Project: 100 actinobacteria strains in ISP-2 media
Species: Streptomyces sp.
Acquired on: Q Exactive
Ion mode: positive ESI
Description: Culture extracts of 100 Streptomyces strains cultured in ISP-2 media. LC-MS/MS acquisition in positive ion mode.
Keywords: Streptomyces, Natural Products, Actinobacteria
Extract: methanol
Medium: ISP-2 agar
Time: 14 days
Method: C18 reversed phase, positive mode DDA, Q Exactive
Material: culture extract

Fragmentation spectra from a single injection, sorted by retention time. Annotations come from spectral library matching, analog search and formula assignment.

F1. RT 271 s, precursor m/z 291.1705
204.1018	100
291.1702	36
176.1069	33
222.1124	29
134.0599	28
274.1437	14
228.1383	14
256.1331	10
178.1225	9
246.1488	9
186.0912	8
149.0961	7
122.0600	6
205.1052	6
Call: Tentative: Phthoxazolin (C16H22N2O3, [M+H]+), CC(=CC=CC=CCc1cnco1)C(O)C(C)(C)C(N)=O, or a close isomer.
Peak formulas, by exact mass: 291.1702 C16H23N2O3+ (precursor) | 274.1437 C16H20NO3+ | 256.1331 C16H18NO2+ | 246.1488 C15H20NO2+ | 228.1383 C15H18NO+ | 222.1124 C12H16NO3+ | 204.1018 C12H14NO2+ | 186.0912 C12H12NO+ | 178.1225 C11H16NO+ | 176.1069 C11H14NO+ | 149.0961 C10H13O+ | 134.0599 C8H8NO+ | 122.0600 C7H8NO+

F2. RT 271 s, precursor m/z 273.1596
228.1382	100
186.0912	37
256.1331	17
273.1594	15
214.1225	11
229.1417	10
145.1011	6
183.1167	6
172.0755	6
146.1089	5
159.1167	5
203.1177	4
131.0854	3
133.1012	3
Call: Composition C16H21N2O2+; not identified further. Confidence 1.00.
Peak formulas, by exact mass: 273.1594 C16H21N2O2+ (precursor) | 256.1331 C16H18NO2+ | 228.1382 C15H18NO+ | 214.1225 C14H16NO+ | 203.1177 C12H15N2O+ | 186.0912 C12H12NO+ | 183.1167 C14H15+ | 172.0755 C11H10NO+ | 159.1167 C12H15+ | 145.1011 C11H13+

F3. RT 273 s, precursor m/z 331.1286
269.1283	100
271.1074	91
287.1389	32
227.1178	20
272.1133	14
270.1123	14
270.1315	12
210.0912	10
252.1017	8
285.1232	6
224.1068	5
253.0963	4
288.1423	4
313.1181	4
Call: Ion C17H19N2O5+, likely [M+H]+ of C17H18N2O5; structure open. Confidence 0.94.
Peak formulas, by exact mass: 287.1389 C16H19N2O3+ | 285.1232 C16H17N2O3+ | 271.1074 C15H15N2O3+ | 270.1123 C16H16NO3+ | 269.1283 C16H17N2O2+ | 253.0963 C15H13N2O2+ | 252.1017 C16H14NO2+ | 227.1178 C14H15N2O+ | 224.1068 C15H14NO+ | 210.0912 C14H12NO+

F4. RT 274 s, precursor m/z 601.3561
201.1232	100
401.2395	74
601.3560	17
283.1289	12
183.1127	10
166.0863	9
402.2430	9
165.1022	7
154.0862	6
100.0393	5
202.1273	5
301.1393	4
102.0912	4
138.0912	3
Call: [M+H]+, C27H48N6O9, O=C1CCC(=O)N(O)CCCCCNC(=O)CCC(=O)N(O)CCCCCNC(=O)CCC(=O)N(O)CCCCCN1, deferrioxamine E [level 2].
Peak formulas, by exact mass: 601.3560 C27H49N6O9+ (precursor) | 401.2395 C18H33N4O6+ | 301.1393 C13H21N2O6+ | 283.1289 C13H19N2O5+ | 183.1127 C9H15N2O2+ | 166.0863 C9H12NO2+ | 165.1022 C9H13N2O+ | 154.0862 C8H12NO2+ | 138.0912 C8H12NO+ | 102.0912 C5H12NO+ | 100.0393 C4H6NO2+

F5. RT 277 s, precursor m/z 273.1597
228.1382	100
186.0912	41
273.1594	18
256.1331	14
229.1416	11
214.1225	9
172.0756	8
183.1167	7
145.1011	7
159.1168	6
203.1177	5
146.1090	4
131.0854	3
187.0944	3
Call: Composition C16H21N2O2+; not identified further. Confidence 1.00.
Peak formulas, by exact mass: 273.1594 C16H21N2O2+ (precursor) | 256.1331 C16H18NO2+ | 228.1382 C15H18NO+ | 214.1225 C14H16NO+ | 203.1177 C12H15N2O+ | 186.0912 C12H12NO+ | 183.1167 C14H15+ | 172.0756 C11H10NO+ | 159.1168 C12H15+ | 145.1011 C11H13+

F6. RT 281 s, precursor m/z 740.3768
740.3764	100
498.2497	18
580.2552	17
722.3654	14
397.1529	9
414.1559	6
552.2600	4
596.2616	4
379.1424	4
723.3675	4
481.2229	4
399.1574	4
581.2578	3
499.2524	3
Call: C37H51FN7O8+ fits the precursor and fragments; [M+H]+ of C37H50FN7O8. Structure not assigned.
Peak formulas, by exact mass: 740.3764 C37H51FN7O8+ (precursor) | 722.3654 C37H49FN7O7+ | 596.2616 C29H35FN7O6+ | 580.2552 C30H35FN5O6+ | 399.1574 C19H20FN6O3+

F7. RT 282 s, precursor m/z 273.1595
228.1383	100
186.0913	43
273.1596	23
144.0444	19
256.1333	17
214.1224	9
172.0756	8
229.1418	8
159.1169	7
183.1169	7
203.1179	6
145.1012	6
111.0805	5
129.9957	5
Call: Composition C16H21N2O2+; not identified further. Likely class: Fatty Acyls. Confidence 1.00.
Peak formulas, by exact mass: 273.1596 C16H21N2O2+ (precursor) | 256.1333 C16H18NO2+ | 228.1383 C15H18NO+ | 214.1224 C14H16NO+ | 203.1179 C12H15N2O+ | 186.0913 C12H12NO+ | 183.1169 C14H15+ | 172.0756 C11H10NO+ | 159.1169 C12H15+ | 145.1012 C11H13+ | 144.0444 C9H6NO+ | 111.0805 C7H11O+

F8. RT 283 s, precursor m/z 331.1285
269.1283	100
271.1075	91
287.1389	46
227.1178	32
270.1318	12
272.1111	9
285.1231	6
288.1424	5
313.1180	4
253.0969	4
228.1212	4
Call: Ion C17H19N2O5+, likely [M+H]+ of C17H18N2O5; structure open. Confidence 0.92.
Peak formulas, by exact mass: 287.1389 C16H19N2O3+ | 285.1231 C16H17N2O3+ | 271.1075 C15H15N2O3+ | 269.1283 C16H17N2O2+ | 227.1178 C14H15N2O+
